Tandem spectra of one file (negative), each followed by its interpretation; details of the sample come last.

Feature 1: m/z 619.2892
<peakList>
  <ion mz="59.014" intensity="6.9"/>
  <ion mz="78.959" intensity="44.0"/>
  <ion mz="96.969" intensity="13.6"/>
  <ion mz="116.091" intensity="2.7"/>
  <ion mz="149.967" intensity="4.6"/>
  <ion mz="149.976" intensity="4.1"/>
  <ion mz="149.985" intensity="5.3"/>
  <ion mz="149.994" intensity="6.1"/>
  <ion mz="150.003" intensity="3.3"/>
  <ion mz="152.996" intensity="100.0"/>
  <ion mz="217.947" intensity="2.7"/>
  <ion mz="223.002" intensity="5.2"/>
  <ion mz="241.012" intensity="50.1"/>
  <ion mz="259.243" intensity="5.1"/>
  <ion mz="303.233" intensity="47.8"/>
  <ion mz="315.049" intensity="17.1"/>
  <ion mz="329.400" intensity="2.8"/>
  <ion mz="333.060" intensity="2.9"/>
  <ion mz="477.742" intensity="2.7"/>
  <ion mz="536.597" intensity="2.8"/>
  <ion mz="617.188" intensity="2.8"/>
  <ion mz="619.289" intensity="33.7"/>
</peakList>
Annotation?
[M-H]- of LPI 20:4, C29H49O12P (rule-based lipid annotation). Observed at 599 s. CE 35.
Annotated peaks: 59.014 C2H3O2-; 78.959 O3P-; 96.969 H2O4P-; 152.996 C3H6O5P-; 223.002 C6H8O7P-; 241.012 C6H10O8P-; 259.243 C19H31-; 303.233 C20H31O2-; 315.049 C9H16O10P-; 619.289 C29H48O12P- (precursor)

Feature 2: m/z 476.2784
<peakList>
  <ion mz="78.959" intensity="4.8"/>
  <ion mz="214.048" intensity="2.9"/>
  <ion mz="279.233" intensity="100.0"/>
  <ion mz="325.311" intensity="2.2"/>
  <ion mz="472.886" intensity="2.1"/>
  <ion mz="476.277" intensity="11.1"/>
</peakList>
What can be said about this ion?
[M-H]- of LPE 18:2, C23H44NO7P (rule-based lipid annotation). Observed at 604 s. CE 35.
Annotated peaks: 78.959 O3P-; 279.233 C18H31O2-; 476.277 C23H43NO7P- (precursor)

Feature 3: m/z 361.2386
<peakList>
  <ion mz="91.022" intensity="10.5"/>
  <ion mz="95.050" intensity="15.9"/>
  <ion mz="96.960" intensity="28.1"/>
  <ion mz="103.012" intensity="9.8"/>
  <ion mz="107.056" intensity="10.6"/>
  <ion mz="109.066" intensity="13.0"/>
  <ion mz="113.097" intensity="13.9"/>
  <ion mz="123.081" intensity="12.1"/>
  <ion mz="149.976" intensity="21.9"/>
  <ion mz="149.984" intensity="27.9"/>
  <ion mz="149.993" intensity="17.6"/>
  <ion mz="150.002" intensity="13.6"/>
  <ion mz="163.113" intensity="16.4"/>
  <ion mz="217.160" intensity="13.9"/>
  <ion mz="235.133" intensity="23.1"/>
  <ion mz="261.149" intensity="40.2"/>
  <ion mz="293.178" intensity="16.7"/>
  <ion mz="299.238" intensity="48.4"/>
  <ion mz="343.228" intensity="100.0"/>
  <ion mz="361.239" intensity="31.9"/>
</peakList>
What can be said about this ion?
C22H33O4-; most likely C22H34O4 as [M-H]-. No structure assigned. Class: Fatty Acyls. Observed at 598 s. CE 35.
Annotated peaks: 95.050 C6H7O-; 109.066 C7H9O-; 113.097 C7H13O-; 123.081 C8H11O-; 163.113 C11H15O-; 217.160 C15H21O-; 235.133 C14H19O3-; 261.149 C16H21O3-; 299.238 C21H31O- (CH2O3 lost); 343.228 C22H31O3- (H2O lost); 361.239 C22H33O4- (precursor)
Possible structures for C22H34O4 [M-H]- (probability): C#CC1CC(=O)C(CCCCCCC(=O)O)C1C=CC(O)CCCCC 0.13; CCCCCC(O)C=CC1=C(CC=CCCCCCC(=O)O)C(=O)CC1 (in silico) 0.04; CCCCCC=CCC1C=CC(=O)C1C=CC(O)CCCCCC(=O)O 0.04; 1a,1b-Dihomo-15-deoxy-delta-12,14-PGD2, CCCCCC=CC=C1C(=O)CC(O)C1CC=CCCCCCC(=O)O 0.03; none of these 0.76

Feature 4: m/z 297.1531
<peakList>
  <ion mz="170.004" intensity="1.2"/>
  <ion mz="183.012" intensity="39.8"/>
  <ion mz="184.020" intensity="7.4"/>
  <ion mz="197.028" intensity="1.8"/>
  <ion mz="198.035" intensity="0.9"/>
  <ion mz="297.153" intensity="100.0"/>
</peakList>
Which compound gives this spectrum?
Composition C16H25O3S-; not identified further. Class: Benzene and substituted derivatives. Observed at 600 s. CE 35.
Annotated peaks: 183.012 C8H7O3S-; 184.020 C8H8O3S-•; 197.028 C9H9O3S-; 297.153 C16H25O3S- (precursor)

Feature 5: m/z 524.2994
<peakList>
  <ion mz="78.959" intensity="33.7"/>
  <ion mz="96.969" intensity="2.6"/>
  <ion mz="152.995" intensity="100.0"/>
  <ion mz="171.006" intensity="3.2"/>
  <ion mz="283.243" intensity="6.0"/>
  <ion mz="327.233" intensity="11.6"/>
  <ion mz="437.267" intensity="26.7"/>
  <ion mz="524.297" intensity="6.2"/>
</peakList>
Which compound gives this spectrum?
C24H48NO9P, seen as [M-H]-: LPS 18:0. The spectrum gives chain length, not branching or attachment site. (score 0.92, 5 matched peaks). Observed at 599 s. CE 35.
Annotated peaks: 78.959 O3P-; 152.995 C3H6O5P-; 171.006 C3H8O6P-; 437.267 C21H42O7P- (C3H5NO2 lost); 524.297 C24H47NO9P- (precursor)

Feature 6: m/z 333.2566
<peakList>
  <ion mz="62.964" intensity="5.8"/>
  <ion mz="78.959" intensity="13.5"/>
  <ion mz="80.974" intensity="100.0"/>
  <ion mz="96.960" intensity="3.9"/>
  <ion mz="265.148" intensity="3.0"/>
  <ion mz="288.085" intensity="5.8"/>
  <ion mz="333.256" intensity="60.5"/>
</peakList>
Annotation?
C18H38O3P-; most likely C18H39O3P as [M-H]-. No structure assigned. Observed at 598 s. CE 35.
Annotated peaks: 78.959 O3P-; 80.974 H2O3P-; 333.256 C18H38O3P- (precursor)
Possible structures for C18H39O3P [M-H]- (probability): CCCCCCCCCCCCCCCCCCO[PH](=O)O 0.29; octadecan-3-yl dihydrogen phosphite, CCCCCCCCCCCCCCCC(CC)OP(O)O 0.03; CC(C)CCCCCCCCCCCCCCCOP(O)O (in silico) 0.03; none of these 0.65

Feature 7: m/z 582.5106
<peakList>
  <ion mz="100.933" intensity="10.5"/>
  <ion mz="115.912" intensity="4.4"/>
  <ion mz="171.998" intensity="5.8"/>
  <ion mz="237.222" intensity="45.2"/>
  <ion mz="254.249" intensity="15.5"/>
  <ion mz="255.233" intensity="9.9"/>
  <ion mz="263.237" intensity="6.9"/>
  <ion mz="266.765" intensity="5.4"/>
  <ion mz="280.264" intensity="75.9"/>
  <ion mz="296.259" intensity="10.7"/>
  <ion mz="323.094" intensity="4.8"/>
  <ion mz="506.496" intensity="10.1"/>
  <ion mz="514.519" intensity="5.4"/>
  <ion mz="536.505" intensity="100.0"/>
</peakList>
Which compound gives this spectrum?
Composition C35H68NO5-; not identified further. Class: Sphingolipids. Observed at 602 s. CE 35.
Annotated peaks: 237.222 C16H29O-; 254.249 C16H32NO-; 255.233 C16H31O2-; 263.237 C18H31O-; 280.264 C18H34NO-; 296.259 C18H34NO2-; 536.505 C34H66NO3- (CH2O2 lost)

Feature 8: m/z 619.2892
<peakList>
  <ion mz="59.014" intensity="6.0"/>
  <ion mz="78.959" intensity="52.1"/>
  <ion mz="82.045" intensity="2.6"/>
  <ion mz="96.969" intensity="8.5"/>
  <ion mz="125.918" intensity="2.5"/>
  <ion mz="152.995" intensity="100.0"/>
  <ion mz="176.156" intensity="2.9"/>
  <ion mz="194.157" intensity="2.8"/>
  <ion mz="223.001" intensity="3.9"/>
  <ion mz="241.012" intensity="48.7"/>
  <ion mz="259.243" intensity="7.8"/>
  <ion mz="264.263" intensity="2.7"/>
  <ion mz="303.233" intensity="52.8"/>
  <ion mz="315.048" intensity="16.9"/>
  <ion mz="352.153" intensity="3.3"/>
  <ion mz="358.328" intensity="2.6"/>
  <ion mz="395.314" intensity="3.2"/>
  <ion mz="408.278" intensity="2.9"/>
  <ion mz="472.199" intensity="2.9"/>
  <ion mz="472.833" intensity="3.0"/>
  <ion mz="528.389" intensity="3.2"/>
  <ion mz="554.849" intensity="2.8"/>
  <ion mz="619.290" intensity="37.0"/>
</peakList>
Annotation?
lysophosphatidylinositol; LPI 20:4; C29H49O12P; [M-H]-. Observed at 604 s. CE 35.
Annotated peaks: 59.014 C2H3O2-; 78.959 O3P-; 96.969 H2O4P-; 152.995 C3H6O5P-; 241.012 C6H10O8P-; 259.243 C19H31-; 303.233 C20H31O2-; 315.048 C9H16O10P-; 619.290 C29H48O12P- (precursor)

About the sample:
Sample origin: Homo sapiens
MS platform: Thermo Fusion Tribrid Orbitrap
Clinical group: ulcerative colitis
Treatment: before FMT-AID
Material: colon biopsy
Sample: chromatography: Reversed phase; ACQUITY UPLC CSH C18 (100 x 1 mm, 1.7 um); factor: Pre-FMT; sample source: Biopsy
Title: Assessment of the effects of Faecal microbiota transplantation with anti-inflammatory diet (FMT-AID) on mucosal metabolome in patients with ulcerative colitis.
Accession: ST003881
